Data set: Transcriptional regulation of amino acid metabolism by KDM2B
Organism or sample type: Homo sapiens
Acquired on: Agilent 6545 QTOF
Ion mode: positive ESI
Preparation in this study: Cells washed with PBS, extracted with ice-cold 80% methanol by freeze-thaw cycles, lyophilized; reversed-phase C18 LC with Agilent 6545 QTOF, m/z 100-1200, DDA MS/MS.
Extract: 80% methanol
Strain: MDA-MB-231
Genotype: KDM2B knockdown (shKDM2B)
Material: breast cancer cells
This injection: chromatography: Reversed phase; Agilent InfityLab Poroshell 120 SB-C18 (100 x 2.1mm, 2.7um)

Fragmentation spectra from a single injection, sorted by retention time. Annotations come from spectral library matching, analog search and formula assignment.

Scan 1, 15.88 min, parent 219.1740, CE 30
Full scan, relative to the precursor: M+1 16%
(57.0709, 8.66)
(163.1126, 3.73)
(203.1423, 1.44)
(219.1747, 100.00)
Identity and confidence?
Ion C15H23O+, likely [M+H]+ of C15H22O; structure open.
Peak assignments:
57.0709: C4H9+
163.1126: C11H15O+ loss of C4H8
219.1747: C15H23O+ precursor
Possible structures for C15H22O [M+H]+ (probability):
3,5-Di-tert-butylbenzaldehyde, CC(C)(C)c1cc(C=O)cc(C(C)(C)C)c1 (13%)
not listed (87%)

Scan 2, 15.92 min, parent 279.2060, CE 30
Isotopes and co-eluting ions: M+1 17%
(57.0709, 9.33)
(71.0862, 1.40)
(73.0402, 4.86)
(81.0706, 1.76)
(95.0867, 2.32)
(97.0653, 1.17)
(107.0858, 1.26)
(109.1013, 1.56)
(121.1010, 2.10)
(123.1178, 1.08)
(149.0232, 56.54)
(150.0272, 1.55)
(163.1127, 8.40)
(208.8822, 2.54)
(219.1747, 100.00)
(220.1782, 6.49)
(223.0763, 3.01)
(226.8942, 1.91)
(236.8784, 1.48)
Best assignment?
Ion C16H27N2O2+, likely [M+H]+ of C16H26N2O2; structure open. Likely class: Benzene and substituted derivatives.
Peak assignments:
57.0709: C4H9+
73.0402: C2H5N2O+
163.1127: C11H15O+
219.1747: C15H23O+ loss of CH4N2O
Possible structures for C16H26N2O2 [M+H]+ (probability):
(3,5-ditert-butyl-4-hydroxyphenyl)methylurea, CC(C)(C)c1cc(CNC(N)=O)cc(C(C)(C)C)c1O (26%)
CN(Cc1cc(C(C)(C)C)c(O)c(C(C)(C)C)c1)N=O (in silico) (12%)
not listed (62%)

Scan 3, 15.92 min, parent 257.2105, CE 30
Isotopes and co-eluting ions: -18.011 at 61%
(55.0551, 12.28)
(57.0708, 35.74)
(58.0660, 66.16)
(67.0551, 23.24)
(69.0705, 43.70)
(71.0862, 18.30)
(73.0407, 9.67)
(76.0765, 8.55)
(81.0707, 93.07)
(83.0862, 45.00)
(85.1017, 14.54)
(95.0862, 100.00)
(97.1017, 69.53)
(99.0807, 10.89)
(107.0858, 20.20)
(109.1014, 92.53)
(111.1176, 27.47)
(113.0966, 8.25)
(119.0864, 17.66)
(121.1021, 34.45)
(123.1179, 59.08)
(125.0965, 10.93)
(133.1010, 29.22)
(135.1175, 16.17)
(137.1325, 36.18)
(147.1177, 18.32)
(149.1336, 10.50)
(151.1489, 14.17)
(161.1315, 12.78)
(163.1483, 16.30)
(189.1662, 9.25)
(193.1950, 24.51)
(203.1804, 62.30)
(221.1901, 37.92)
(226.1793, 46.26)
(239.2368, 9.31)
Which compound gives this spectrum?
Ion C15H29O3+, likely [M+H]+ of C15H28O3; structure open.
Peak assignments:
55.0551: C4H7+
57.0708: C4H9+
67.0551: C5H7+
69.0705: C5H9+
71.0862: C5H11+
81.0707: C6H9+
83.0862: C6H11+
85.1017: C6H13+
95.0862: C7H11+
97.1017: C7H13+
99.0807: C6H11O+
107.0858: C8H11+
109.1014: C8H13+
111.1176: C8H15+
113.0966: C7H13O+
119.0864: C9H11+
121.1021: C9H13+
123.1179: C9H15+
125.0965: C8H13O+
133.1010: C10H13+
135.1175: C10H15+
137.1325: C10H17+
151.1489: C11H19+
163.1483: C12H19+ loss of C3H10O3
193.1950: C14H25+ loss of CH2O2 + H2O
203.1804: C15H23+ loss of 3 H2O
221.1901: C15H25O+ loss of 2 H2O

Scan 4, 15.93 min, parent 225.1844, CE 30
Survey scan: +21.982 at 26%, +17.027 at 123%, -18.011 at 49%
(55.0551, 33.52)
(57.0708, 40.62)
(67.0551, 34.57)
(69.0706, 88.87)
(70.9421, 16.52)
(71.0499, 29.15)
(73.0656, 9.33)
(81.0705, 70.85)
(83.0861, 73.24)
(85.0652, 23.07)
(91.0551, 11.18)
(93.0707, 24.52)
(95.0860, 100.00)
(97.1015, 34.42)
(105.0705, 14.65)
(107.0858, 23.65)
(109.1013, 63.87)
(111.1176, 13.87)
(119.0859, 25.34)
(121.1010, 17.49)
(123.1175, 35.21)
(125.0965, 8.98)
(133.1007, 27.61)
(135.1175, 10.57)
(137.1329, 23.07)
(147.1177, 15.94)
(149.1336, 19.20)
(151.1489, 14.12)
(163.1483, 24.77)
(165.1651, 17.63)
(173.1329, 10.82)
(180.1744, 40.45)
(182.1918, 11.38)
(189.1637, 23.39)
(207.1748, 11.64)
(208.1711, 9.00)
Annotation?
Ion formula C14H25O2+; adduct and structure open.
Peak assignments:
55.0551: C4H7+
57.0708: C4H9+
67.0551: C5H7+
69.0706: C5H9+
71.0499: C4H7O+
73.0656: C4H9O+
81.0705: C6H9+
83.0861: C6H11+
85.0652: C5H9O+
91.0551: C7H7+
93.0707: C7H9+
95.0860: C7H11+
97.1015: C7H13+
105.0705: C8H9+
107.0858: C8H11+
109.1013: C8H13+
111.1176: C8H15+
119.0859: C9H11+
121.1010: C9H13+
123.1175: C9H15+
125.0965: C8H13O+
135.1175: C10H15+ loss of C4H10O2
137.1329: C10H17+ loss of C4H8O2
147.1177: C11H15+ loss of C3H10O2
149.1336: C11H17+ loss of C3H8O2
151.1489: C11H19+ loss of C3H6O2
163.1483: C12H19+ loss of C2H6O2
165.1651: C12H21+ loss of C2H4O2
173.1329: C13H17+ loss of CH8O2
189.1637: C14H21+ loss of 2 H2O
207.1748: C14H23O+ loss of H2O

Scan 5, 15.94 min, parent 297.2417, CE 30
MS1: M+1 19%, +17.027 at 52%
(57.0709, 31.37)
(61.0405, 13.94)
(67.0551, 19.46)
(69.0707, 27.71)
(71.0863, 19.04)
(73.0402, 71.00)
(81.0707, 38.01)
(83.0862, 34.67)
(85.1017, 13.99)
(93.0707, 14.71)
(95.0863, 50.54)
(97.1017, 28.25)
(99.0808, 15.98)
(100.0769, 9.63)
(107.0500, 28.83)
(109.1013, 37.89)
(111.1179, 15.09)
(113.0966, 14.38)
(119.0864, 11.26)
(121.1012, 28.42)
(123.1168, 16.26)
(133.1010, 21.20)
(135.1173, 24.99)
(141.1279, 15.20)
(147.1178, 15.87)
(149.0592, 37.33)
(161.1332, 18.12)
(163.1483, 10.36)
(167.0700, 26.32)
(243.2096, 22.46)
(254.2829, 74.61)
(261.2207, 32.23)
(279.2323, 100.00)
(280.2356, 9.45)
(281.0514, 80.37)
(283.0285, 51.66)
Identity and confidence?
Ion formula C18H33O3+; adduct and structure open.
Peak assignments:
57.0709: C4H9+
67.0551: C5H7+
69.0707: C5H9+
71.0863: C5H11+
81.0707: C6H9+
83.0862: C6H11+
85.1017: C6H13+
93.0707: C7H9+
95.0863: C7H11+
97.1017: C7H13+
99.0808: C6H11O+
107.0500: C7H7O+
109.1013: C8H13+
111.1179: C8H15+
113.0966: C7H13O+
119.0864: C9H11+
121.1012: C9H13+
123.1168: C9H15+
133.1010: C10H13+
135.1173: C10H15+
141.1279: C9H17O+
147.1178: C11H15+
161.1332: C12H17+
163.1483: C12H19+
279.2323: C18H31O2+ loss of H2O

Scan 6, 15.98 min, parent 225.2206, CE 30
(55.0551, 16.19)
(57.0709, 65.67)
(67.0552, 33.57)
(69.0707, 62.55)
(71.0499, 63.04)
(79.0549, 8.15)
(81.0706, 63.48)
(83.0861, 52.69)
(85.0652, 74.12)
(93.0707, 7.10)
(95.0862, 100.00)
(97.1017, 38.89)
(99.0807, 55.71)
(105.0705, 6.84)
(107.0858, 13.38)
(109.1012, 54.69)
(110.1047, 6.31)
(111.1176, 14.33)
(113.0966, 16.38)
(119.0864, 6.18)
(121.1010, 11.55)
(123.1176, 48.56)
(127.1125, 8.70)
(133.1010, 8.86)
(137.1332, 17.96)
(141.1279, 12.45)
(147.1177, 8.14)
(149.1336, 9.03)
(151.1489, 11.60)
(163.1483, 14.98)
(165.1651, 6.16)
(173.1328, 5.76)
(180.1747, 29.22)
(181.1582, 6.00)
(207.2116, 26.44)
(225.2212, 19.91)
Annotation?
Ion formula C15H29O+; adduct and structure open.
Peak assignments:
55.0551: C4H7+
57.0709: C4H9+
67.0552: C5H7+
69.0707: C5H9+
71.0499: C4H7O+
79.0549: C6H7+
81.0706: C6H9+
83.0861: C6H11+
85.0652: C5H9O+
93.0707: C7H9+
95.0862: C7H11+
97.1017: C7H13+
99.0807: C6H11O+
107.0858: C8H11+
109.1012: C8H13+
111.1176: C8H15+
113.0966: C7H13O+
121.1010: C9H13+
123.1176: C9H15+
127.1125: C8H15O+ loss of C7H14
137.1332: C10H17+ loss of C5H12O
141.1279: C9H17O+ loss of C6H12
151.1489: C11H19+ loss of C4H10O
163.1483: C12H19+ loss of C3H10O
165.1651: C12H21+ loss of C3H8O
207.2116: C15H27+ loss of H2O
225.2212: C15H29O+ precursor

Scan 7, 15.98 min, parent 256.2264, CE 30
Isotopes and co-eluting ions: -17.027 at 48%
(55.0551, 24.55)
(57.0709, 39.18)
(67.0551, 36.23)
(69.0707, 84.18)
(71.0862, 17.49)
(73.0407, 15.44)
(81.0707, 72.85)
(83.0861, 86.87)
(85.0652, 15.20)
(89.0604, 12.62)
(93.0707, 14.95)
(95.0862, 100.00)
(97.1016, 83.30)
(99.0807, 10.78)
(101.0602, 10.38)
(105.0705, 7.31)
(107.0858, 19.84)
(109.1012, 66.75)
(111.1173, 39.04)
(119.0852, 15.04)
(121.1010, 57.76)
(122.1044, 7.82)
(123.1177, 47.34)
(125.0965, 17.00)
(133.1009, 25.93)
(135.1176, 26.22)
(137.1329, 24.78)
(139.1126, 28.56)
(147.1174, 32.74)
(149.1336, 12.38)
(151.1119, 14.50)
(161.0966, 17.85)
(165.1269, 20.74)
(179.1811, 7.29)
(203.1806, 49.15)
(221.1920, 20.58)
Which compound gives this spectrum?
Ion formula C15H30NO2+; adduct and structure open.
Peak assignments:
55.0551: C4H7+
57.0709: C4H9+
67.0551: C5H7+
69.0707: C5H9+
71.0862: C5H11+
81.0707: C6H9+
83.0861: C6H11+
85.0652: C5H9O+
93.0707: C7H9+
95.0862: C7H11+
97.1016: C7H13+
99.0807: C6H11O+
101.0602: C5H9O2+
105.0705: C8H9+
107.0858: C8H11+
109.1012: C8H13+
111.1173: C8H15+
119.0852: C9H11+
121.1010: C9H13+
123.1177: C9H15+
125.0965: C8H13O+
133.1009: C10H13+
135.1176: C10H15+
137.1329: C10H17+
139.1126: C9H15O+
179.1811: C13H23+ loss of C2H7NO2
203.1806: C15H23+ loss of 2 H2O + NH3

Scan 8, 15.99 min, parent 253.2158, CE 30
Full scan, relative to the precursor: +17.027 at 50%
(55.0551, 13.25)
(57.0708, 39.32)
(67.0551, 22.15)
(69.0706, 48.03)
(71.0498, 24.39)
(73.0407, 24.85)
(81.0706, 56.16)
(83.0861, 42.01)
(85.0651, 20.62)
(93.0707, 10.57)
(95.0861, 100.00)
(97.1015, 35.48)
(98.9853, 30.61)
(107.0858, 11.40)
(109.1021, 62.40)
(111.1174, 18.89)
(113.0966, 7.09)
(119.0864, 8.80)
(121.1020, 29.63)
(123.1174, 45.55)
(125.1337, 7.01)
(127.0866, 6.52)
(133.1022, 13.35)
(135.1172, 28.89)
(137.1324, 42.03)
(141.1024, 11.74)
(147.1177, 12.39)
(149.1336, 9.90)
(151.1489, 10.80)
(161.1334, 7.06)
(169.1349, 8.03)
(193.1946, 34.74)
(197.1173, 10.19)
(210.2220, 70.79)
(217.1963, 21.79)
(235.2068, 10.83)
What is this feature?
Ion formula C16H29O2+; adduct and structure open.
Peak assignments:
55.0551: C4H7+
57.0708: C4H9+
67.0551: C5H7+
69.0706: C5H9+
71.0498: C4H7O+
81.0706: C6H9+
83.0861: C6H11+
85.0651: C5H9O+
93.0707: C7H9+
95.0861: C7H11+
97.1015: C7H13+
107.0858: C8H11+
109.1021: C8H13+
111.1174: C8H15+
113.0966: C7H13O+
119.0864: C9H11+
121.1020: C9H13+
123.1174: C9H15+
125.1337: C9H17+
133.1022: C10H13+
135.1172: C10H15+
137.1324: C10H17+
149.1336: C11H17+
151.1489: C11H19+
217.1963: C16H25+ loss of 2 H2O
235.2068: C16H27O+ loss of H2O

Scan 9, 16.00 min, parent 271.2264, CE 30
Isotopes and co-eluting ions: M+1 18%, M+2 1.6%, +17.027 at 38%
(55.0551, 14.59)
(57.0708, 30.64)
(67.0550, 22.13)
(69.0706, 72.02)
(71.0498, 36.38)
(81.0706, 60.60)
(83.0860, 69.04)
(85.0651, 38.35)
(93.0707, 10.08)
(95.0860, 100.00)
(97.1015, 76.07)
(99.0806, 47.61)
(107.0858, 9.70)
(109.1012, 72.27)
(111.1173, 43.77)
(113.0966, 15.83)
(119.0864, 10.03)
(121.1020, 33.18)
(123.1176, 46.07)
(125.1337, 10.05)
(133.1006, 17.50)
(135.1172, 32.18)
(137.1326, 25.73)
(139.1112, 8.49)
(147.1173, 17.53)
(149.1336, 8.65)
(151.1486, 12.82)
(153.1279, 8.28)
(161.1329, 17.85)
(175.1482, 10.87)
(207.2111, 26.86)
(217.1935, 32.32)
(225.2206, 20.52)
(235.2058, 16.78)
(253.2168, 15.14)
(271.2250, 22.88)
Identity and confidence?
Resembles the [M+H]+ spectrum of FA 18:2;O (m/z 297.2424); the precursor differs by -C2H2. Formula C16H30O3, [M+H]+. Reads as C2H2 fewer. The link is tentative.
Peak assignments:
55.0551: C4H7+
57.0708: C4H9+
67.0550: C5H7+
69.0706: C5H9+
71.0498: C4H7O+
81.0706: C6H9+
83.0860: C6H11+
85.0651: C5H9O+
93.0707: C7H9+
95.0860: C7H11+
97.1015: C7H13+
99.0806: C6H11O+
107.0858: C8H11+
109.1012: C8H13+
111.1173: C8H15+
113.0966: C7H13O+
119.0864: C9H11+
121.1020: C9H13+
123.1176: C9H15+
135.1172: C10H15+
137.1326: C10H17+
147.1173: C11H15+
149.1336: C11H17+
153.1279: C10H17O+
235.2058: C16H27O+ loss of 2 H2O
253.2168: C16H29O2+ loss of H2O
271.2250: C16H31O3+ precursor

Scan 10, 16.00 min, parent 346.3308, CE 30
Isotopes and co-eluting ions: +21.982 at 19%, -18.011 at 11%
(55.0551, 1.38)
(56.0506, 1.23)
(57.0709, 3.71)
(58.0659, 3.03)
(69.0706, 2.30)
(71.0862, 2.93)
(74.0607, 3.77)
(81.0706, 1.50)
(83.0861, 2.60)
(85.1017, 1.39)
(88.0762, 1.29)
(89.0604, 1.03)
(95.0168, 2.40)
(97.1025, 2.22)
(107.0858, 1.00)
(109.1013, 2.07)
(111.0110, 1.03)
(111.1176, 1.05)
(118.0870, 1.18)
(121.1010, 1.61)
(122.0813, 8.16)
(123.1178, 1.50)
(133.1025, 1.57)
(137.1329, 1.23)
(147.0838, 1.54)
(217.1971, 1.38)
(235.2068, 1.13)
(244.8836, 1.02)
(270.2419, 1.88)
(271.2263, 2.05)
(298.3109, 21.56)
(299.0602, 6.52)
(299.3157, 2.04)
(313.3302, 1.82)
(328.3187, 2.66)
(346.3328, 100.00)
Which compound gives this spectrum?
Ion formula C20H44NO3+; adduct and structure open.
Peak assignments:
55.0551: C4H7+
56.0506: C3H6N+
57.0709: C4H9+
58.0659: C3H8N+
69.0706: C5H9+
71.0862: C5H11+
74.0607: C3H8NO+
81.0706: C6H9+
83.0861: C6H11+
85.1017: C6H13+
88.0762: C4H10NO+
97.1025: C7H13+
107.0858: C8H11+
109.1013: C8H13+
111.1176: C8H15+
118.0870: C5H12NO2+
121.1010: C9H13+
122.0813: C4H12NO3+
123.1178: C9H15+
133.1025: C10H13+
137.1329: C10H17+
298.3109: C19H40NO+ loss of CH4O2
346.3328: C20H44NO3+ precursor
Possible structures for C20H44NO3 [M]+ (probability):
CCCCCCCCCCCCCCCC[N+](O)(CCO)CCO (in silico) (10%)
not listed (90%)

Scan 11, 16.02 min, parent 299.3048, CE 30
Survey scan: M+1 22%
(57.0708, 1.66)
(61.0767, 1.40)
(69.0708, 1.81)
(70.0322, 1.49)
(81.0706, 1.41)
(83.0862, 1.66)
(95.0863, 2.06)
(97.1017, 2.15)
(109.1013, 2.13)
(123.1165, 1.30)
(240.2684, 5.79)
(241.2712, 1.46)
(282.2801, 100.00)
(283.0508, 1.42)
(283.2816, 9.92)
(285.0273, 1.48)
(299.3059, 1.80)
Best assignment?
Ion formula C18H39N2O+; adduct and structure open.
Peak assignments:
282.2801: C18H36NO+ loss of NH3
299.3059: C18H39N2O+ precursor

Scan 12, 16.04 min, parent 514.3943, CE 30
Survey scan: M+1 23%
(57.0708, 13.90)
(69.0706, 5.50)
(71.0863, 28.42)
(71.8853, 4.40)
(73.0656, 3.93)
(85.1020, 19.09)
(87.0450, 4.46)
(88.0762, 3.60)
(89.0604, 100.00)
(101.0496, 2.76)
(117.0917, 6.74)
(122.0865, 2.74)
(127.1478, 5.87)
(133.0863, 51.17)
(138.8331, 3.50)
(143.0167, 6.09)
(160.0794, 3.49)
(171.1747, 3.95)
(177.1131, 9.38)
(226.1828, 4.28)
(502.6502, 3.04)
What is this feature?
Ion C25H56NO9+, likely [M+NH4]+ of C25H52O9; structure open. Likely class: Organooxygen compounds.
Peak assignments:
57.0708: C4H9+
69.0706: C5H9+
71.0863: C5H11+
85.1020: C6H13+
87.0450: C4H7O2+
89.0604: C4H9O2+
117.0917: C6H13O2+
127.1478: C9H19+
133.0863: C6H13O3+
177.1131: C8H17O4+
Possible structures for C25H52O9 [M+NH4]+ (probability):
CCCCCCCCCOCCOCCOCCOCCOCCOCCOCCOCCO (46%)
CC(C)CCCCCCOCCOCCOCCOCCOCCOCCOCCOCCO (in silico) (3%)
not listed (51%)

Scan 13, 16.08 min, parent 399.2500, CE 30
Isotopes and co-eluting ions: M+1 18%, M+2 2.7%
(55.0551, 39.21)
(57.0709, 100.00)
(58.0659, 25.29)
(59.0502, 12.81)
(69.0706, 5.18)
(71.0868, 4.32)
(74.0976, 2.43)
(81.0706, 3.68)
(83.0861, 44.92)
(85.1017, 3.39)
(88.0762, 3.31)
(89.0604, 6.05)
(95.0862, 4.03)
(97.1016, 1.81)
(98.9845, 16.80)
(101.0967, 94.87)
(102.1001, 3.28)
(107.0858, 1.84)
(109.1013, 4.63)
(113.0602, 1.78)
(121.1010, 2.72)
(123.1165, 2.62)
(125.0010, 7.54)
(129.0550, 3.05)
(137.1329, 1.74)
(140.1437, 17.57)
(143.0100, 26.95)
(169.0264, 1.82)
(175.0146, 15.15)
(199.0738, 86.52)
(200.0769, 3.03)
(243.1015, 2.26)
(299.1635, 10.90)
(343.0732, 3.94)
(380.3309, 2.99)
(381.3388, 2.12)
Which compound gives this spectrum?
Putatively Tri(butoxyethyl)phosphate (C18H39O7P, [M+H]+): CCCCOCCOP(=O)(OCCOCCCC)OCCOCCCC. (Organic acids and derivatives / Organic phosphoric acids and derivatives).
Peak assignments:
55.0551: C4H7+
57.0709: C4H9+
59.0502: C3H7O+
83.0861: C6H11+
89.0604: C4H9O2+
98.9845: H4O4P+
101.0967: C6H13O+
125.0010: C2H6O4P+
143.0100: C2H8O5P+
199.0738: C6H16O5P+
299.1635: C12H28O6P+

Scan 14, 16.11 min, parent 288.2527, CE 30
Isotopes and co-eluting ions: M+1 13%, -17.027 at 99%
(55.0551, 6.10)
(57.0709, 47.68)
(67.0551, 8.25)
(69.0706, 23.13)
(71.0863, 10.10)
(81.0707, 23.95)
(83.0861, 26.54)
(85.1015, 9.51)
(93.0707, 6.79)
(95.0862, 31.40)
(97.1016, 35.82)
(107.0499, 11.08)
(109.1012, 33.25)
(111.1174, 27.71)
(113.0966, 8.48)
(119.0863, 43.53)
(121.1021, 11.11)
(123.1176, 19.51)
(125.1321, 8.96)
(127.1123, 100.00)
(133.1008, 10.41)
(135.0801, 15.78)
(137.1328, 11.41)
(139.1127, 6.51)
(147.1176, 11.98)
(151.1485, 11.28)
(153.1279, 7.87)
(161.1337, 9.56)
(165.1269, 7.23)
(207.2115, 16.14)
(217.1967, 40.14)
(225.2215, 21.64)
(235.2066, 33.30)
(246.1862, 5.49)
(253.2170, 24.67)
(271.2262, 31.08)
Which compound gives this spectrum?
Ion C16H34NO3+, likely [M+NH4]+ of C16H30O3; structure open.
Peak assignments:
55.0551: C4H7+
57.0709: C4H9+
67.0551: C5H7+
69.0706: C5H9+
71.0863: C5H11+
81.0707: C6H9+
83.0861: C6H11+
85.1015: C6H13+
93.0707: C7H9+
95.0862: C7H11+
97.1016: C7H13+
107.0499: C7H7O+
109.1012: C8H13+
111.1174: C8H15+
113.0966: C7H13O+
119.0863: C9H11+
121.1021: C9H13+
123.1176: C9H15+
125.1321: C9H17+
127.1123: C8H15O+
133.1008: C10H13+
135.0801: C9H11O+
137.1328: C10H17+
139.1127: C9H15O+
147.1176: C11H15+
151.1485: C11H19+
153.1279: C10H17O+
207.2115: C15H27+ loss of CH7NO3
217.1967: C16H25+ loss of H9NO3
225.2215: C15H29O+ loss of CH5NO2
235.2066: C16H27O+ loss of 2 H2O + NH3
253.2170: C16H29O2+ loss of H2O + NH3

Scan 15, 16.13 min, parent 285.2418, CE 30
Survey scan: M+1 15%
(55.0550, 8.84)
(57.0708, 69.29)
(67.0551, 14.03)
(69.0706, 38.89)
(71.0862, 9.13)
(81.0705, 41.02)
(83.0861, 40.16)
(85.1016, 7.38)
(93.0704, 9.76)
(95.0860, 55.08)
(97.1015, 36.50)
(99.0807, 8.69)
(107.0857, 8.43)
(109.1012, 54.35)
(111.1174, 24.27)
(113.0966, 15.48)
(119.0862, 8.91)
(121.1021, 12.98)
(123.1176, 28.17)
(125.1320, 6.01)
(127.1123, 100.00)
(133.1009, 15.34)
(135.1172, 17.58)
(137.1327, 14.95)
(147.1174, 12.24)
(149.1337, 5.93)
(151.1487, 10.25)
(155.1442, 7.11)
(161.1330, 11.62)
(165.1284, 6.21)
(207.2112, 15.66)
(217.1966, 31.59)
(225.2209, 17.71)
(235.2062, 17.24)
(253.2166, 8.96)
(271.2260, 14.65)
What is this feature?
Ion formula C17H33O3+; adduct and structure open.
Peak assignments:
55.0550: C4H7+
57.0708: C4H9+
67.0551: C5H7+
69.0706: C5H9+
71.0862: C5H11+
81.0705: C6H9+
83.0861: C6H11+
85.1016: C6H13+
93.0704: C7H9+
95.0860: C7H11+
97.1015: C7H13+
99.0807: C6H11O+
107.0857: C8H11+
109.1012: C8H13+
111.1174: C8H15+
113.0966: C7H13O+
119.0862: C9H11+
121.1021: C9H13+
123.1176: C9H15+
125.1320: C9H17+
127.1123: C8H15O+
133.1009: C10H13+
135.1172: C10H15+
137.1327: C10H17+
147.1174: C11H15+
149.1337: C11H17+
151.1487: C11H19+
155.1442: C10H19O+
207.2112: C15H27+ loss of C2H6O3
217.1966: C16H25+ loss of CH8O3
235.2062: C16H27O+ loss of CH6O2
253.2166: C16H29O2+ loss of CH4O

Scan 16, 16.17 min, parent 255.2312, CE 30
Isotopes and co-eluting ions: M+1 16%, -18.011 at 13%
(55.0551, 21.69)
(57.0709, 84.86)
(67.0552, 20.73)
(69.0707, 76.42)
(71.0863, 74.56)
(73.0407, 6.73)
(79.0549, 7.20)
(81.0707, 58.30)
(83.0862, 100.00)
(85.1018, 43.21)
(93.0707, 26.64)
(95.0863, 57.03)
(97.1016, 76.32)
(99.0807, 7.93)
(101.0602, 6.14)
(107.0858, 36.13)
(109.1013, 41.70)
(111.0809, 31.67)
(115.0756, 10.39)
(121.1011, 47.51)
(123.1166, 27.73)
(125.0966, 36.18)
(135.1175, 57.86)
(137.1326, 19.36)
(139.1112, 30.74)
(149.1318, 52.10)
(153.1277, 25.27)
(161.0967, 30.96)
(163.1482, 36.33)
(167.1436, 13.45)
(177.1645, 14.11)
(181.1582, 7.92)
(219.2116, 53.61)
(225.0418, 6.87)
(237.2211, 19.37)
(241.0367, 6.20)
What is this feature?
Ion formula C16H31O2+; adduct and structure open. Likely class: Fatty Acyls.
Peak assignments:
55.0551: C4H7+
57.0709: C4H9+
67.0552: C5H7+
69.0707: C5H9+
71.0863: C5H11+
79.0549: C6H7+
81.0707: C6H9+
83.0862: C6H11+
85.1018: C6H13+
93.0707: C7H9+
95.0863: C7H11+
97.1016: C7H13+
99.0807: C6H11O+
101.0602: C5H9O2+
107.0858: C8H11+
109.1013: C8H13+
111.0809: C7H11O+
115.0756: C6H11O2+
121.1011: C9H13+
123.1166: C9H15+
125.0966: C8H13O+
135.1175: C10H15+
137.1326: C10H17+
153.1277: C10H17O+
167.1436: C11H19O+ loss of C5H12O
177.1645: C13H21+ loss of C3H10O2
219.2116: C16H27+ loss of 2 H2O

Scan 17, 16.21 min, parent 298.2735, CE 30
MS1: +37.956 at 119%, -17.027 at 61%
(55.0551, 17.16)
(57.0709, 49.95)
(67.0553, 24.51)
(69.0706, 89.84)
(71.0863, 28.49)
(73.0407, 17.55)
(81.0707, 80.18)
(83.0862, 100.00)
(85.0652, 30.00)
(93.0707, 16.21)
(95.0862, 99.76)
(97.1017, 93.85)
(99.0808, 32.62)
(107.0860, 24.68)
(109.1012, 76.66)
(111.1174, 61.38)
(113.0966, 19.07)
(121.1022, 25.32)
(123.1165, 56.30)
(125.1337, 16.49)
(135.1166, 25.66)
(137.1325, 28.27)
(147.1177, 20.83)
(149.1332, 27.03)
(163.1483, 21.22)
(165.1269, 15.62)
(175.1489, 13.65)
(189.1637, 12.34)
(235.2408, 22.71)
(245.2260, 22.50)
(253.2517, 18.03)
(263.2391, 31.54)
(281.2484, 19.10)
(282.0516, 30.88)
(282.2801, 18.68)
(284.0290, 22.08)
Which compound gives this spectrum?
Ion formula C18H36NO2+; adduct and structure open.
Peak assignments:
55.0551: C4H7+
57.0709: C4H9+
67.0553: C5H7+
69.0706: C5H9+
71.0863: C5H11+
81.0707: C6H9+
83.0862: C6H11+
85.0652: C5H9O+
93.0707: C7H9+
95.0862: C7H11+
97.1017: C7H13+
99.0808: C6H11O+
107.0860: C8H11+
109.1012: C8H13+
111.1174: C8H15+
113.0966: C7H13O+
121.1022: C9H13+
123.1165: C9H15+
125.1337: C9H17+
135.1166: C10H15+
137.1325: C10H17+
147.1177: C11H15+
149.1332: C11H17+
163.1483: C12H19+
281.2484: C18H33O2+ loss of NH3

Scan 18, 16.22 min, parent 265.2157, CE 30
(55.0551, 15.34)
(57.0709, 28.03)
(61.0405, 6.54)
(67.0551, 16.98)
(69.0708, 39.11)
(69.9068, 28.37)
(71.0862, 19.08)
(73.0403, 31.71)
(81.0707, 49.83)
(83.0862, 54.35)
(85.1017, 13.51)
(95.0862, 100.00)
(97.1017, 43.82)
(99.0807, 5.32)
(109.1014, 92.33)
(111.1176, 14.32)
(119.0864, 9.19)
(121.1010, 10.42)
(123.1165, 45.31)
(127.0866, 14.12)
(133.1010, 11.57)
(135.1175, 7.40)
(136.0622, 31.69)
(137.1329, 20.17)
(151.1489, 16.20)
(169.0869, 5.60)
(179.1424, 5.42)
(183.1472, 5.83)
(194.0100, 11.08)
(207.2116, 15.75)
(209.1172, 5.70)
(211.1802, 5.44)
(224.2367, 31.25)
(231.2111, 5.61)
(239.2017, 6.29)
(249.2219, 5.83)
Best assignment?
Ion formula C17H29O2+; adduct and structure open.
Peak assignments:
55.0551: C4H7+
57.0709: C4H9+
67.0551: C5H7+
69.0708: C5H9+
71.0862: C5H11+
81.0707: C6H9+
83.0862: C6H11+
85.1017: C6H13+
95.0862: C7H11+
97.1017: C7H13+
99.0807: C6H11O+
109.1014: C8H13+
111.1176: C8H15+
119.0864: C9H11+
121.1010: C9H13+
123.1165: C9H15+
133.1010: C10H13+
135.1175: C10H15+
137.1329: C10H17+
151.1489: C11H19+
207.2116: C15H27+ loss of C2H2O2
239.2017: C15H27O2+ loss of C2H2
Possible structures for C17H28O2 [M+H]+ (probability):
3,7,11-Trimethyl-2,6,10-dodecatrienyl acetate, CC(=O)OCC=C(C)CCC=C(C)CCC=C(C)C (17%)
not listed (83%)
